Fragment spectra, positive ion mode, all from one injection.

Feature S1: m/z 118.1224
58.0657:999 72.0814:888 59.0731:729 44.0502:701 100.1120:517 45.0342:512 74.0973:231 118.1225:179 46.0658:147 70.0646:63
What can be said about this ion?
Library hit: N,N-Diethylethanolamine; C6H15NO; [M+H]+; CCN(CC)CCO. Belongs to Organic nitrogen compounds / Organonitrogen compounds. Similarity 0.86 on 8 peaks.
Assigned peaks: 44.0502: C2H6N+ loss of C4H10O | 45.0342: C2H5O+ loss of C4H11N | 46.0658: C2H8N+ loss of C4H8O | 58.0657: C3H8N+ loss of C3H8O | 70.0646: C4H8N+ loss of C2H8O | 72.0814: C4H10N+ loss of C2H6O | 74.0973: C4H12N+ loss of C2H4O | 100.1120: C6H14N+ loss of H2O | 118.1225: C6H16NO+ precursor

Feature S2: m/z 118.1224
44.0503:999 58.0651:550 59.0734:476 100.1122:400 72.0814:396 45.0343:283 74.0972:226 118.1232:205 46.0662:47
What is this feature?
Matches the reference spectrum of N,N-Diethylethanolamine. Formula C6H15NO, ion [M+H]+, structure CCN(CC)CCO. Belongs to Organonitrogen compounds. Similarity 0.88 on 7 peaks.
Assigned peaks: 44.0503: C2H6N+ loss of C4H10O | 45.0343: C2H5O+ loss of C4H11N | 46.0662: C2H8N+ loss of C4H8O | 58.0651: C3H8N+ loss of C3H8O | 72.0814: C4H10N+ loss of C2H6O | 74.0972: C4H12N+ loss of C2H4O | 100.1122: C6H14N+ loss of H2O | 118.1232: C6H16NO+ precursor

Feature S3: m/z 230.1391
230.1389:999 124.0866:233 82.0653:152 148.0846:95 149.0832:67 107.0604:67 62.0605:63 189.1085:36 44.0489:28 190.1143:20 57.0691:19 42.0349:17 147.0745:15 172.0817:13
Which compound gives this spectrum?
Ion formula C12H16N5+; adduct and structure open. Likely class: Diazines. (p = 0.94).
Assigned peaks: 44.0489: C2H6N+ | 57.0691: C4H9+ | 82.0653: C5H8N+ | 107.0604: C6H7N2+ | 124.0866: C6H10N3+ | 230.1389: C12H16N5+ precursor

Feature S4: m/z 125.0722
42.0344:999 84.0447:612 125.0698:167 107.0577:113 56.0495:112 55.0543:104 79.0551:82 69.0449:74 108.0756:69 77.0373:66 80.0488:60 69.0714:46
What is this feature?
Ion formula C6H9N2O+; adduct and structure open. (p = 0.91).
Assigned peaks: 42.0344: C2H4N+ loss of C4H5NO | 55.0543: C4H7+ loss of C2H2N2O | 56.0495: C3H6N+ loss of C3H3NO | 69.0449: C3H5N2+ loss of C3H4O | 80.0488: C5H6N+ loss of CH3NO | 84.0447: C4H6NO+ loss of C2H3N | 125.0698: C6H9N2O+ precursor

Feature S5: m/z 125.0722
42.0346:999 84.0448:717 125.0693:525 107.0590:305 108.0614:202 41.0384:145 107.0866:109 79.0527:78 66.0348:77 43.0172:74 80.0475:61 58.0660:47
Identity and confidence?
Ion formula C6H9N2O+; adduct and structure open. (p = 0.91).
Assigned peaks: 41.0384: C3H5+ loss of C3H4N2O | 42.0346: C2H4N+ loss of C4H5NO | 43.0172: C2H3O+ loss of C4H6N2 | 58.0660: C3H8N+ loss of C3HNO | 66.0348: C4H4N+ loss of C2H5NO | 84.0448: C4H6NO+ loss of C2H3N | 125.0693: C6H9N2O+ precursor

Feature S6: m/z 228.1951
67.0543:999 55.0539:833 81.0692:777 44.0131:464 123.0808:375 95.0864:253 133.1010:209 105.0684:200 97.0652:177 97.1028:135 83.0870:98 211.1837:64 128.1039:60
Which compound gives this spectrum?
Likely formula C13H25NO2 ([M+H]+, ion C13H26NO2+). (p = 0.95).
Assigned peaks: 44.0131: CH2NO+ | 55.0539: C4H7+ | 67.0543: C5H7+ | 81.0692: C6H9+ | 95.0864: C7H11+ | 97.0652: C6H9O+ | 123.0808: C8H11O+ | 133.1010: C10H13+ loss of C3H13NO2

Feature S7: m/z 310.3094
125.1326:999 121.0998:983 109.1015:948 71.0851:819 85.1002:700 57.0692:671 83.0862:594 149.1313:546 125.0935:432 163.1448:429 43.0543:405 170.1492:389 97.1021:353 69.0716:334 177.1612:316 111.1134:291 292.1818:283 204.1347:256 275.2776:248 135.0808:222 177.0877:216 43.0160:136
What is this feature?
Ion formula C20H40NO+; adduct and structure open. (p = 0.99).
Assigned peaks: 43.0543: C3H7+ | 57.0692: C4H9+ | 71.0851: C5H11+ | 83.0862: C6H11+ | 85.1002: C6H13+ | 97.1021: C7H13+ | 109.1015: C8H13+ | 125.1326: C9H17+ | 149.1313: C11H17+

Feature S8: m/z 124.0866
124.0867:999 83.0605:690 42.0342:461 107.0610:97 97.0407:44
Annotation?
Ion formula C6H10N3+; adduct and structure open. (p = 1.00).
Assigned peaks: 42.0342: C2H4N+ loss of C4H6N2 | 83.0605: C4H7N2+ loss of C2H3N | 107.0610: C6H7N2+ loss of NH3 | 124.0867: C6H10N3+ precursor

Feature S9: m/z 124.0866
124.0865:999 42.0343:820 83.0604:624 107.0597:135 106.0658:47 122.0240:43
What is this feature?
Ion formula C6H10N3+; adduct and structure open. (p = 1.00).
Assigned peaks: 42.0343: C2H4N+ loss of C4H6N2 | 83.0604: C4H7N2+ loss of C2H3N | 107.0597: C6H7N2+ loss of NH3 | 124.0865: C6H10N3+ precursor

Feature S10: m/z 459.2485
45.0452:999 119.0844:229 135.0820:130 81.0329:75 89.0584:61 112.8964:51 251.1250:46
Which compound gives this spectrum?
No annotation.

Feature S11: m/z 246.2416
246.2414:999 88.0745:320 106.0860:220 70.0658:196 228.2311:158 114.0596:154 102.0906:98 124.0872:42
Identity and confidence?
Ion formula C14H32NO2+; adduct and structure open. (p = 1.00).
Assigned peaks: 228.2311: C14H30NO+ loss of H2O | 246.2414: C14H32NO2+ precursor

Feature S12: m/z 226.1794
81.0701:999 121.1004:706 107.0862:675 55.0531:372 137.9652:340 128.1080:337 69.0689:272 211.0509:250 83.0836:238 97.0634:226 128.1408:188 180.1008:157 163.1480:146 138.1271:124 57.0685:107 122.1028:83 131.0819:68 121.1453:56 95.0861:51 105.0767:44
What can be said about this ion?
Ion formula C13H24NO2+; adduct and structure open. (p = 0.95).
Assigned peaks: 55.0531: C4H7+ | 69.0689: C5H9+ | 81.0701: C6H9+ | 95.0861: C7H11+ | 107.0862: C8H11+ | 121.1004: C9H13+ | 138.1271: C9H16N+ loss of C4H8O2 | 163.1480: C12H19+ loss of CH5NO2

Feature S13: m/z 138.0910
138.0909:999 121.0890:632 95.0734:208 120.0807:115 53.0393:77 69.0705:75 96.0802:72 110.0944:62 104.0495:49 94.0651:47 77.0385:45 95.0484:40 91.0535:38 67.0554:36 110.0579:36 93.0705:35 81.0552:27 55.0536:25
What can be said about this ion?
Likely formula C8H11NO ([M+H]+, ion C8H12NO+). (p = 0.73).
Structure candidates, most likely first: 2,4,6-Trimethylpyridine 1-oxide, Cc1cc(C)[n+]([O-])c(C)c1 as [M+H]+: 0.25 | 1-hydroxy-2,4,5-trimethylpyridin-1-ium, Cc1cc(C)[n+](O)cc1C as [M]+: 0.13 | 1-hydroxy-2,3,6-trimethylpyridin-1-ium, Cc1ccc(C)[n+](O)c1C as [M]+: 0.09 | 1-hydroxy-2,3,4-trimethylpyridin-1-ium, Cc1cc[n+](O)c(C)c1C as [M]+: 0.07 | 2,3,5-trimethyl-1-oxidopyridin-1-ium, Cc1cc(C)c(C)[n+]([O-])c1 as [M+H]+: 0.04 | not listed: 0.42
Assigned peaks: 53.0393: C4H5+ loss of C4H7NO | 55.0536: C4H7+ loss of C4H5NO | 69.0705: C5H9+ loss of C3H3NO | 77.0385: C6H5+ loss of C2H7NO | 91.0535: C7H7+ loss of CH5NO | 93.0705: C7H9+ loss of CH3NO | 94.0651: C6H8N+ loss of C2H4O | 95.0484: C6H7O+ loss of C2H5N | 96.0802: C6H10N+ loss of C2H2O | 104.0495: C7H6N+ loss of CH6O | 120.0807: C8H10N+ loss of H2O | 121.0890: C8H11N+• | 138.0909: C8H12NO+ precursor

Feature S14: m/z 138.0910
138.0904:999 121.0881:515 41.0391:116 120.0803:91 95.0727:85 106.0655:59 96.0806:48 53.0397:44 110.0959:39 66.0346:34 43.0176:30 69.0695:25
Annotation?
Ion formula C8H12NO+; adduct and structure open. (p = 0.99).
Structure candidates, most likely first: 2,4,6-Trimethylpyridine 1-oxide, Cc1cc(C)[n+]([O-])c(C)c1 as [M+H]+: 0.17 | 1-hydroxy-3,4,5-trimethylpyridin-1-ium, Cc1c[n+](O)cc(C)c1C as [M]+: 0.09 | 1-hydroxy-2,3,4-trimethylpyridin-1-ium, Cc1cc[n+](O)c(C)c1C as [M]+: 0.09 | 1-hydroxy-2,3,6-trimethylpyridin-1-ium, Cc1ccc(C)[n+](O)c1C as [M]+: 0.08 | 2,4,5-trimethyl-1-oxidopyridin-1-ium, Cc1cc(C)[n+]([O-])cc1C as [M+H]+: 0.04 | not listed: 0.53
Assigned peaks: 41.0391: C3H5+ loss of C5H7NO | 43.0176: C2H3O+ loss of C6H9N | 66.0346: C4H4N+ loss of C4H8O | 69.0695: C5H9+ loss of C3H3NO | 96.0806: C6H10N+ loss of C2H2O | 106.0655: C7H8N+ loss of CH4O | 110.0959: C7H12N+ loss of CO | 120.0803: C8H10N+ loss of H2O | 121.0881: C8H11N+• | 138.0904: C8H12NO+ precursor

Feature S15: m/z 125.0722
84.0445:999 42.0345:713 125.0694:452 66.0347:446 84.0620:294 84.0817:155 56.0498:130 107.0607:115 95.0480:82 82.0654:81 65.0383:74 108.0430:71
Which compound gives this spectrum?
Ion formula C6H9N2O+; adduct and structure open. (p = 0.91).
Assigned peaks: 42.0345: C2H4N+ loss of C4H5NO | 56.0498: C3H6N+ loss of C3H3NO | 65.0383: C5H5+ loss of CH4N2O | 66.0347: C4H4N+ loss of C2H5NO | 82.0654: C5H8N+ loss of HNCO | 84.0445: C4H6NO+ loss of C2H3N | 107.0607: C6H7N2+ loss of H2O | 125.0694: C6H9N2O+ precursor

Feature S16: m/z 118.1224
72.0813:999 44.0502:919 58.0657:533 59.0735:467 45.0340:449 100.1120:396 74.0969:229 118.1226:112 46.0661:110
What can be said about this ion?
Level 2: N,N-Diethylethanolamine | C6H15NO | [M+H]+ | CCN(CC)CCO Regioisomers cannot be ruled out by MS2. Compound class: Organic nitrogen compounds / Organonitrogen compounds. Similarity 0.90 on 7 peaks.
Assigned peaks: 44.0502: C2H6N+ loss of C4H10O | 45.0340: C2H5O+ loss of C4H11N | 46.0661: C2H8N+ loss of C4H8O | 58.0657: C3H8N+ loss of C3H8O | 72.0813: C4H10N+ loss of C2H6O | 74.0969: C4H12N+ loss of C2H4O | 100.1120: C6H14N+ loss of H2O | 118.1226: C6H16NO+ precursor

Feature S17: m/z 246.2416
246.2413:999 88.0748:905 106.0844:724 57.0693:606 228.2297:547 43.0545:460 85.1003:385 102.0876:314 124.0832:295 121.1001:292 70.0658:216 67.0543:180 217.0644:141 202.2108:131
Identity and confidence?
Ion formula C14H32NO2+; adduct and structure open. (p = 1.00).
Assigned peaks: 43.0545: C3H7+ | 57.0693: C4H9+ | 67.0543: C5H7+ | 85.1003: C6H13+ | 121.1001: C9H13+ | 246.2413: C14H32NO2+ precursor

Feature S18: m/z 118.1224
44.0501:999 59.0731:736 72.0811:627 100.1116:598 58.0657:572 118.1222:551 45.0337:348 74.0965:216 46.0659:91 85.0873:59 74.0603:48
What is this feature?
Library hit: N,N-Diethylethanolamine; C6H15NO; [M+H]+; CCN(CC)CCO. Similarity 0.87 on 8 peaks.
Assigned peaks: 44.0501: C2H6N+ loss of C4H10O | 45.0337: C2H5O+ loss of C4H11N | 46.0659: C2H8N+ loss of C4H8O | 58.0657: C3H8N+ loss of C3H8O | 72.0811: C4H10N+ loss of C2H6O | 74.0965: C4H12N+ loss of C2H4O | 100.1116: C6H14N+ loss of H2O | 118.1222: C6H16NO+ precursor

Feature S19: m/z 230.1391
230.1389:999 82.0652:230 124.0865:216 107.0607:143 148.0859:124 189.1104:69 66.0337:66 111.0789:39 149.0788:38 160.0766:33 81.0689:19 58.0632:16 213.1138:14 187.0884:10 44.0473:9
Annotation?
Ion formula C12H16N5+; adduct and structure open. Likely class: Diazines. (p = 0.94).
Assigned peaks: 66.0337: C4H4N+ | 81.0689: C6H9+ | 82.0652: C5H8N+ | 107.0607: C6H7N2+ | 124.0865: C6H10N3+ | 148.0859: C8H10N3+ loss of C4H6N2 | 213.1138: C12H13N4+ loss of NH3 | 230.1389: C12H16N5+ precursor

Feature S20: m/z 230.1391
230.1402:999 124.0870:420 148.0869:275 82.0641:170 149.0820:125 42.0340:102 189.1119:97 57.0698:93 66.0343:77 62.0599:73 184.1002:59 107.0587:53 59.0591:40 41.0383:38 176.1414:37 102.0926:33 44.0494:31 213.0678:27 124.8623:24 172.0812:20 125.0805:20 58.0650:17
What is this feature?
Ion formula C12H16N5+; adduct and structure open. Likely class: Diazines. (p = 0.94).
Assigned peaks: 41.0383: C3H5+ | 42.0340: C2H4N+ | 44.0494: C2H6N+ | 57.0698: C4H9+ | 58.0650: C3H8N+ | 59.0591: C2H7N2+ | 66.0343: C4H4N+ | 82.0641: C5H8N+ | 124.0870: C6H10N3+ | 148.0869: C8H10N3+ loss of C4H6N2 | 149.0820: C7H9N4+ loss of C5H7N | 189.1119: C10H13N4+ loss of C2H3N | 230.1402: C12H16N5+ precursor

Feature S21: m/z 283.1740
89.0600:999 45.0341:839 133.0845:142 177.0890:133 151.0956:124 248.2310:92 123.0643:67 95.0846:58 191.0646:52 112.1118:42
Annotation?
Hexaethylene glycol, OCCOCCOCCOCCOCCOCCO; C12H26O7, [M+H]+. No standard was run. Likely class: Organooxygen compounds. (p = 0.94).
Structure candidates for C12H26O7 [M+H]+, most likely first: Hexaethylene glycol, OCCOCCOCCOCCOCCOCCO: 0.94 | not listed: 0.06
Assigned peaks: 45.0341: C2H5O+ | 89.0600: C4H9O2+ | 95.0846: C7H11+ | 123.0643: C4H11O4+ | 151.0956: C6H15O4+

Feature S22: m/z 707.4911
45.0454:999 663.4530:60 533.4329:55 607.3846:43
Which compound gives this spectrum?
No annotation.

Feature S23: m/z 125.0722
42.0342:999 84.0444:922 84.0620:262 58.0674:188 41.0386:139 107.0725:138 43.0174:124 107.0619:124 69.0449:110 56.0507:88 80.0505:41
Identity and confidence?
Ion formula C6H9N2O+; adduct and structure open. (p = 0.91).
Assigned peaks: 41.0386: C3H5+ loss of C3H4N2O | 42.0342: C2H4N+ loss of C4H5NO | 43.0174: C2H3O+ loss of C4H6N2 | 69.0449: C3H5N2+ loss of C3H4O | 84.0444: C4H6NO+ loss of C2H3N

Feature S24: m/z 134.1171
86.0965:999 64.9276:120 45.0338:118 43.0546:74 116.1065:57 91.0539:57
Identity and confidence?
Likely formula C6H15NO2 ([M+H]+, ion C6H16NO2+). (p = 0.90).
Assigned peaks: 43.0546: C3H7+ loss of C3H9NO2 | 45.0338: C2H5O+ loss of C4H11NO | 86.0965: C5H12N+ loss of CH4O2 | 116.1065: C6H14NO+ loss of H2O

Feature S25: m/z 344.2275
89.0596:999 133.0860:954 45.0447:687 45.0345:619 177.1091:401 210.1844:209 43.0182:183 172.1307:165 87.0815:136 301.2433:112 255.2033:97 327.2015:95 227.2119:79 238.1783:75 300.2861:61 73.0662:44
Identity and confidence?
Ion formula C14H34NO8+; adduct and structure open. Likely class: Organooxygen compounds. (p = 0.99).
Assigned peaks: 43.0182: C2H3O+ | 45.0345: C2H5O+ | 89.0596: C4H9O2+ | 133.0860: C6H13O3+ | 210.1844: C13H24NO+ | 327.2015: C14H31O8+ loss of NH3

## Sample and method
Species: Homo sapiens
Mass spectrometer: 6545 Q-TOF LC/MS
Study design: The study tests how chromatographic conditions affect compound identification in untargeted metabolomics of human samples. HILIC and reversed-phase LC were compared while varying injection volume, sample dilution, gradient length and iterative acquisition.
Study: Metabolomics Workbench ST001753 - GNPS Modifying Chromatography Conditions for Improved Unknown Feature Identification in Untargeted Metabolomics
